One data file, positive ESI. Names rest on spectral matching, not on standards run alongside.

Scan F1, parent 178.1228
m/z:91.0542, ab:100, id:C7H7+
m/z:119.0490, ab:75, id:C8H7O+
m/z:126.1591, ab:7
m/z:128.1541, ab:6
m/z:178.1222, ab:81, id:C11H16NO+ (precursor)
Interpretation: Ion formula C11H16NO+; adduct and structure open. (p = 1.00). It comes off at 1.9 min.

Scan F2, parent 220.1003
m/z:71.0491, ab:37, id:C4H7O+
m/z:73.0106, ab:6, id:C3H5S+
m/z:84.0442, ab:11, id:C4H6NO+
m/z:88.0393, ab:32, id:C3H6NO2+
m/z:89.0418, ab:5
m/z:90.0372, ab:100, id:C3H8NS+
m/z:100.0215, ab:23, id:C4H6NS+
m/z:102.0369, ab:6, id:C4H8NS+
m/z:102.0547, ab:4, id:C4H8NO2+
m/z:116.0705, ab:25, id:C5H10NO2+
m/z:117.0366, ab:12, id:C5H9OS+
m/z:118.0319, ab:32, id:C4H8NOS+
m/z:132.0475, ab:32, id:C5H10NOS+
m/z:150.0580, ab:88, id:C5H12NO2S+
m/z:160.0789, ab:10, id:C7H14NOS+
m/z:202.0892, ab:7, id:C9H16NO2S+
m/z:203.0729, ab:16, id:C9H15O3S+
m/z:220.0994, ab:15, id:C9H18NO3S+ (precursor)
Interpretation: Ion C9H18NO3S+, likely [M+H]+ of C9H17NO3S; structure open. Likely class: Carboxylic acids and derivatives. (p = 0.99). It comes off at 0.6 min.
Chance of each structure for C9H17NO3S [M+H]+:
methyl 2-amino-4-(oxolan-3-ylsulfanyl)butanoate, COC(=O)C(N)CCSC1CCOC1 (0.07)
CCCC(=O)SCCC(N)C(=O)OC (in silico) (0.05)
something else (0.88)

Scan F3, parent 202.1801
m/z:81.0698, ab:4, id:C6H9+
m/z:84.0807, ab:12, id:C5H10N+ tetrahydropyridinium (piperidine type)
m/z:85.0647, ab:12, id:C5H9O+
m/z:102.0912, ab:100, id:C5H12NO+
m/z:123.1166, ab:4, id:C9H15+
m/z:146.1173, ab:2, id:C7H16NO2+
m/z:202.1796, ab:96, id:C11H24NO2+ (precursor)
Interpretation: Putatively 4-Hydroxy-1-(2-hydroxyethyl)-2,2,6,6-tetramethylpiperidine (C11H23NO2, [M+H]+): OC1CC(C)(C)N(CCO)C(C)(C)C1. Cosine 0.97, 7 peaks. It comes off at 1.4 min.

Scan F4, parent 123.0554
m/z:80.0494, ab:65, id:C5H6N+
m/z:80.9650, ab:6
m/z:96.0441, ab:22, id:C5H6NO+
m/z:123.0549, ab:100, id:C6H7N2O+ (precursor)
Interpretation: Ion C6H7N2O+, likely [M+H]+ of C6H6N2O; structure open. (p = 0.97). It comes off at 14.7 min.
Chance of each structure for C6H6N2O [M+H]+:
Nicotinamide, NC(=O)c1cccnc1 (0.49)
Isonicotinamide, NC(=O)c1ccncc1 (0.22)
something else (0.29)

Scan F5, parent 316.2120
m/z:81.0698, ab:10, id:C6H9+
m/z:84.0807, ab:10, id:C5H10N+
m/z:99.0441, ab:3
m/z:102.0912, ab:100, id:C5H12NO+
m/z:115.0388, ab:8, id:C5H7O3+
m/z:123.1166, ab:21, id:C9H15+
m/z:128.1068, ab:5, id:C7H14NO+
m/z:136.9398, ab:3
m/z:159.0648, ab:7, id:C7H11O4+
m/z:176.0915, ab:3
m/z:216.1224, ab:15, id:C10H18NO4+
m/z:316.2108, ab:60, id:C16H30NO5+ (precursor)
Interpretation: Ion C16H30NO5+, likely [M+H]+ of C16H29NO5; structure open. (p = 0.89). It comes off at 0.6 min.
Chance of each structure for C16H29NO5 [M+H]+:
COC(=O)CCC(=O)OCCN1C(C)(C)CC(O)CC1(C)C (0.11)
CC1(C)CC(OC(=O)CCCC(=O)O)CC(C)(C)N1CCO (in silico) (0.03)
COC(=O)CCC(=O)OC1CC(C)(C)N(CCO)C(C)(C)C1 (in silico) (0.03)
something else (0.83)

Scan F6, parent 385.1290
m/z:88.0214, ab:28, id:C3H6NS+
m/z:134.0267, ab:73, id:C4H8NO2S+ from *SCCC(N)C(=O)O
m/z:136.0614, ab:100
m/z:250.0734, ab:9
m/z:385.1273, ab:3, id:C14H21N6O5S+ (precursor)
Interpretation: [M+H]+ of S-adenosylhomocysteine (C14H20N6O5S); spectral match. n1cnc2c(ncn2C2OC(CSCCC(N)C(=O)O)C(O)C2O)c1N. Belongs to 5-deoxyribonucleosides. It comes off at 6.6 min.

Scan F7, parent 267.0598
m/z:73.0282, ab:3, id:C3H5O2+
m/z:100.9046, ab:2
m/z:101.0592, ab:2, id:C5H9O2+
m/z:120.9659, ab:16
m/z:123.0414, ab:100
m/z:141.0519, ab:3, id:C5H10NaO3+
m/z:148.9967, ab:2, id:C2H7NaO4P+
m/z:174.9760, ab:7
m/z:179.1904, ab:2
m/z:206.9562, ab:2
m/z:221.0180, ab:33, id:C5H11NaO6P+
Interpretation: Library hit: CCOC(OCC)C(O)COP(=O)(O)O; C7H17O7P; [M+Na]+. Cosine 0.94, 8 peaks. It comes off at 1.5 min.

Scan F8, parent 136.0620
m/z:91.0542, ab:5
m/z:92.0242, ab:7, id:C4H2N3+
m/z:119.0351, ab:27, id:C5H3N4+
m/z:136.0615, ab:100, id:C5H6N5+ (precursor)
Interpretation: Ion formula C5H6N5+; adduct and structure open. (p = 1.00). It comes off at 1.0 min.

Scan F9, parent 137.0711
m/z:61.0189, ab:2
m/z:78.0337, ab:3, id:C5H4N+
m/z:79.0416, ab:2
m/z:80.0493, ab:2, id:C5H6N+
m/z:81.0699, ab:9
m/z:92.0494, ab:4, id:C6H6N+
m/z:93.0571, ab:3
m/z:94.0651, ab:40, id:C6H8N+
m/z:95.0853, ab:5
m/z:95.9713, ab:2
m/z:96.0443, ab:10, id:C5H6NO+
m/z:110.0598, ab:13, id:C6H8NO+
m/z:134.0603, ab:2
m/z:137.0707, ab:100, id:C7H9N2O+ (precursor)
Interpretation: Level 3: C7H9N2O | [M]+ | 1-Methylnicotinamide or isomer | C[n+]1cccc(C(N)=O)c1. Belongs to Organoheterocyclic compounds > Pyridines and derivatives. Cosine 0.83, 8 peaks. It comes off at 4.3 min.

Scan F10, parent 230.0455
m/z:82.0262, ab:3
m/z:97.0283, ab:9, id:C5H5O2+
m/z:101.9275, ab:3
m/z:123.0650, ab:5, id:C4H11O4+
m/z:129.0853, ab:3
m/z:139.0236, ab:16
m/z:166.0470, ab:100, id:C6H9NNaO3+
m/z:188.0347, ab:5, id:C5H11NNaO3S+
m/z:207.0732, ab:3
m/z:230.0452, ab:59, id:C7H13NNaO4S+ (precursor)
Interpretation: Ion C7H13NNaO4S+, likely [M+Na]+ of C7H13NO4S; structure open. Likely class: Carboxylic acids and derivatives. (p = 0.96). It comes off at 1.5 min.
Chance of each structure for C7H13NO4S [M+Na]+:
N-Acetylmethionine sulfoxide, CC(=O)NC(CCS(C)=O)C(=O)O (0.44)
something else (0.56)

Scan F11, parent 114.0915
m/z:69.0697, ab:4, id:C5H9+
m/z:79.0541, ab:14, id:C6H7+
m/z:91.0575, ab:2
m/z:96.0808, ab:11, id:C6H10N+
m/z:97.0646, ab:2, id:C6H9O+
m/z:114.0912, ab:100, id:C6H12NO+ (precursor)
Interpretation: Ion formula C6H12NO+; adduct and structure open. (p = 1.00). It comes off at 2.2 min.

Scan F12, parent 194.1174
m/z:56.0348, ab:4
m/z:64.9223, ab:5
m/z:107.0489, ab:48, id:C7H7O+
m/z:113.1327, ab:5
m/z:126.0766, ab:5
m/z:135.0437, ab:100, id:C8H7O2+
m/z:176.1172, ab:5
m/z:194.1168, ab:58, id:C11H16NO2+ (precursor)
Interpretation: Ion formula C11H16NO2+; adduct and structure open. (p = 0.99). It comes off at 6.8 min.

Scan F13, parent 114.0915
m/z:57.9601, ab:2
m/z:79.0543, ab:13, id:C6H7+
m/z:96.0808, ab:11, id:C6H10N+
m/z:97.0646, ab:3, id:C6H9O+
m/z:114.0912, ab:100, id:C6H12NO+ (precursor)
Interpretation: Ion C6H12NO+, likely [M+H]+ of C6H11NO; structure open. (p = 0.94). It comes off at 1.1 min.
Chance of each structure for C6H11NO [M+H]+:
Caprolactam, OC1=NCCCCC1 (0.49)
Cyclohexanone oxime, ON=C1CCCCC1 (0.15)
6-aminocyclohex-2-en-1-ol, NC1CCC=CC1O (0.04)
something else (0.32)

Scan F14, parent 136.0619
m/z:81.0363, ab:2
m/z:92.0240, ab:4, id:C4H2N3+
m/z:94.0398, ab:5, id:C4H4N3+
m/z:119.0350, ab:21, id:C5H3N4+
m/z:120.9819, ab:2
m/z:136.0615, ab:100, id:C5H6N5+ (precursor)
Interpretation: Ion formula C5H6N5+; adduct and structure open. (p = 1.00). It comes off at 1.8 min.

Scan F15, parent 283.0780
m/z:88.0215, ab:100, id:C3H6NS+
m/z:90.0369, ab:29, id:C3H8NS+
m/z:115.9794, ab:6, id:C3H2NO2S+
m/z:118.0318, ab:9, id:C4H8NOS+
m/z:118.8707, ab:6
m/z:136.0421, ab:25, id:C4H10NO2S+
m/z:148.0423, ab:88, id:C5H10NO2S+
m/z:150.0581, ab:12, id:C5H12NO2S+
m/z:207.1167, ab:6, id:C8H19N2O2S+
Interpretation: Ion C9H19N2O4S2+, likely [M+H]+ of C9H18N2O4S2; structure open. (p = 0.98). It comes off at 1.7 min.
Chance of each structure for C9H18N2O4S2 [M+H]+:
COC(=O)C(N)CCSSCCC(N)C(=O)O (in silico) (0.19)
something else (0.81)

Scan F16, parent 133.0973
m/z:55.0564, ab:5
m/z:70.0650, ab:100, id:C4H8N+
m/z:72.0805, ab:18, id:C4H10N+
m/z:91.0076, ab:6
m/z:116.0703, ab:22, id:C5H10NO2+
Interpretation: Ion C5H13N2O2+, likely [M+H]+ of C5H12N2O2; structure open. (p = 0.86). It comes off at 9.2 min.
Chance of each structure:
Ornithine, NCCCC(N)C(=O)O as [M+H]+ (0.30)
Proline, O=C(O)C1CCCN1 as [M+NH4]+ (0.09)
2-(1-aminoethylamino)propanoic acid, CC(N)NC(C)C(=O)O as [M+H]+ (0.04)
something else (0.57)

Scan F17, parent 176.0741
m/z:70.0651, ab:15, id:C4H8N+
m/z:73.0106, ab:18, id:C3H5S+
m/z:75.0263, ab:18, id:C3H7S+
m/z:82.0651, ab:5, id:C5H8N+
m/z:84.0443, ab:5, id:C4H6NO+
m/z:88.0393, ab:15, id:C3H6NO2+
m/z:90.0372, ab:37, id:C3H8NS+
m/z:99.0262, ab:9, id:C5H7S+
m/z:114.0548, ab:20, id:C5H8NO2+
m/z:115.0209, ab:4
m/z:116.0289, ab:8
m/z:116.0527, ab:100, id:C5H10NS+
m/z:116.0704, ab:30, id:C5H10NO2+
m/z:117.0367, ab:7, id:C5H9OS+
m/z:118.0861, ab:5, id:C5H12NO2+
m/z:144.0474, ab:9, id:C6H10NOS+
m/z:158.0631, ab:38, id:C7H12NOS+
m/z:176.0735, ab:33, id:C7H14NO2S+ (precursor)
Interpretation: Ion formula C7H14NO2S+; adduct and structure open. (p = 0.97). It comes off at 0.6 min.

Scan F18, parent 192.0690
m/z:61.0435, ab:4
m/z:87.0261, ab:5, id:C4H7S+
m/z:98.0600, ab:76, id:C5H8NO+
m/z:98.0963, ab:9
m/z:102.0547, ab:11, id:C4H8NO2+
m/z:104.0527, ab:100, id:C4H10NS+
m/z:133.0316, ab:37, id:C5H9O2S+
m/z:144.0653, ab:69, id:C6H10NO3+
m/z:146.0630, ab:10, id:C6H12NOS+
m/z:150.0580, ab:33, id:C5H12NO2S+
m/z:174.1028, ab:4
m/z:174.1485, ab:11
Interpretation: [M+H]+ of N-acetyl-dl-methionine (C7H13NO3S); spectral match. C(CCSC)(NC(C)=O)C(=O)O Could also be CCCC(=O)NC(CS)C(=O)O. Belongs to Organic acids and derivatives / Carboxylic acids and derivatives. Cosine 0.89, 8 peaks. It comes off at 0.8 min.

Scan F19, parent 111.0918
m/z:70.0651, ab:29, id:C4H8N+
m/z:80.9635, ab:5
m/z:83.0601, ab:7, id:C4H7N2+
m/z:111.0915, ab:100, id:C6H11N2+ (precursor)
Interpretation: Ion formula C6H11N2+; adduct and structure open. (p = 1.00). It comes off at 8.9 min.

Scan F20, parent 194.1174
m/z:82.9990, ab:3
m/z:95.8735, ab:4
m/z:107.0489, ab:49, id:C7H7O+
m/z:135.0437, ab:100, id:C8H7O2+
m/z:194.1170, ab:70, id:C11H16NO2+ (precursor)
Interpretation: Ion formula C11H16NO2+; adduct and structure open. (p = 0.99). It comes off at 6.4 min.

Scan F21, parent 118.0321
m/z:71.9902, ab:4
m/z:73.0107, ab:10, id:C3H5S+
m/z:90.0371, ab:100, id:C3H8NS+
m/z:100.0214, ab:25, id:C4H6NS+
m/z:101.0055, ab:5, id:C4H5OS+
m/z:118.0319, ab:9, id:C4H8NOS+ (precursor)
Interpretation: Ion formula C4H8NOS+; adduct and structure open. Likely class: Carboxylic acids and derivatives. (p = 1.00). It comes off at 0.7 min.

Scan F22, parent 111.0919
m/z:56.0511, ab:5
m/z:67.9979, ab:5
m/z:70.0650, ab:20, id:C4H8N+
m/z:104.1419, ab:5
m/z:111.0915, ab:100, id:C6H11N2+ (precursor)
Interpretation: Ion formula C6H11N2+; adduct and structure open. (p = 0.99). It comes off at 9.8 min.

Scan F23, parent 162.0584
m/z:70.0651, ab:24, id:C4H8N+
m/z:73.0107, ab:57, id:C3H5S+
m/z:73.9228, ab:3
m/z:74.0235, ab:6, id:C2H4NO2+
m/z:75.0263, ab:34, id:C3H7S+
m/z:90.0372, ab:47, id:C3H8NS+
m/z:99.0260, ab:11, id:C5H7S+
m/z:100.0390, ab:5, id:C4H6NO2+
m/z:102.0371, ab:17, id:C4H8NS+
m/z:102.0549, ab:33, id:C4H8NO2+
m/z:116.0527, ab:100, id:C5H10NS+
m/z:121.9515, ab:3
m/z:134.0632, ab:5, id:C5H12NOS+
m/z:144.0472, ab:8, id:C6H10NOS+
m/z:162.0580, ab:53, id:C6H12NO2S+ (precursor)
Interpretation: Ion formula C6H12NO2S+; adduct and structure open. (p = 0.99). It comes off at 1.0 min.
Chance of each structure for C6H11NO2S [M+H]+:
2-methyl-1,3-thiazinane-4-carboxylic acid, CC1NC(C(=O)O)CCS1 (0.07)
2-(ethenylamino)-4-sulfanylbutanoic acid, C=CNC(CCS)C(=O)O (0.06)
O=C1SCCC1NCCO (in silico) (0.05)
something else (0.82)

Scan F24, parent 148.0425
m/z:73.0105, ab:3
m/z:74.0235, ab:3
m/z:88.0393, ab:67, id:C3H6NO2+
m/z:90.0372, ab:7, id:C3H8NS+
m/z:100.0390, ab:3
m/z:102.0371, ab:100, id:C4H8NS+
m/z:120.0477, ab:5, id:C4H10NOS+
m/z:148.0424, ab:37, id:C5H10NO2S+ (precursor)
Interpretation: Ion formula C5H10NO2S+; adduct and structure open. Likely class: Carboxylic acids and derivatives. (p = 1.00). It comes off at 1.5 min.
Chance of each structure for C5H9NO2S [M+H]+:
1,3-thiazinane-4-carboxylic acid, O=C(O)C1CCSCN1 (0.09)
O=C1SCCC1NCO (in silico) (0.03)
thiomorpholine-3-carboxylic acid, O=C(O)C1CSCCN1 (0.03)
something else (0.85)

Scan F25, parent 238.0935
m/z:94.9293, ab:8
m/z:136.0615, ab:100, id:C5H6N5+
m/z:195.8256, ab:5
m/z:196.2483, ab:6
m/z:220.1144, ab:5
Interpretation: Ion C9H12N5O3+, likely [M+H]+ of C9H11N5O3; structure open. Likely class: Imidazopyrimidines. (p = 0.91). It comes off at 1.0 min.
Chance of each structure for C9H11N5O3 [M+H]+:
9-erythrofuranosyladenine, Nc1ncnc2c1ncn2C1OCC(O)C1O (0.07)
Nc1ncc2ncn(CC(CO)C(=O)O)c2n1 (in silico) (0.04)
[(2R,4R)-4-(6-aminopurin-9-yl)-1,3-dioxolan-2-yl]methanol, Nc1ncnc2c1ncn2C1COC(CO)O1 (0.03)
something else (0.86)

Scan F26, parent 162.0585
m/z:88.0393, ab:6, id:C3H6NO2+
m/z:102.0371, ab:100, id:C4H8NS+
m/z:102.0548, ab:50, id:C4H8NO2+
m/z:114.0549, ab:7, id:C5H8NO2+
m/z:116.0290, ab:3
m/z:116.0704, ab:3
m/z:130.0319, ab:5, id:C5H8NOS+
m/z:134.0632, ab:11, id:C5H12NOS+
m/z:144.0475, ab:12, id:C6H10NOS+
m/z:162.0580, ab:25, id:C6H12NO2S+ (precursor)
Interpretation: Ion formula C6H12NO2S+; adduct and structure open. Likely class: Carboxylic acids and derivatives. (p = 1.00). It comes off at 0.6 min.

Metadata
Mass spectrometer: Thermo Fusion
Sample metadata: method: positive ion mode; run type: standard; material: metabolite standards
Title: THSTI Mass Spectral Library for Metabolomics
Keywords: metabolomics, standards
